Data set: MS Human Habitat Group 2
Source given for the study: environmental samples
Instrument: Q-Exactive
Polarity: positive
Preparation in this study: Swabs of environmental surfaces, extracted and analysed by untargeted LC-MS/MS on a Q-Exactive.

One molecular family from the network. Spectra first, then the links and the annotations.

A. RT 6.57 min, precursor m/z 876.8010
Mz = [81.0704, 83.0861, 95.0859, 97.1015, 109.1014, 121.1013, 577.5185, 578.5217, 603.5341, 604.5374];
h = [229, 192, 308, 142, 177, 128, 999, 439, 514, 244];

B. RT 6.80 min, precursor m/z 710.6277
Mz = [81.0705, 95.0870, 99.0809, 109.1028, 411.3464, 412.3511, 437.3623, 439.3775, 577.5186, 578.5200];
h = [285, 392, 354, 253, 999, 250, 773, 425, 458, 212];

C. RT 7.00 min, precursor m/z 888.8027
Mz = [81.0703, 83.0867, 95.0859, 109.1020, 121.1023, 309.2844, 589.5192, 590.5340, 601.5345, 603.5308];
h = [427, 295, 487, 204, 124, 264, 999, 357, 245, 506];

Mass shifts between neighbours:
A = B +C12H22 (166.1733)
C = A +C (12.0017)

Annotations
A: triacylglycerol; TG 52:2; C55H102O6; [M+NH4]+.
B: Assigned ions: 99.0809 C6H11O+, 81.0705 C6H9+. [M+NH4]+ of TG 40:1, C43H80O6 (rule-based lipid annotation). Only the total of carbons and double bonds is known.
C: C56H106NO6+; most likely C56H102O6 as [M+NH4]+. No structure assigned.
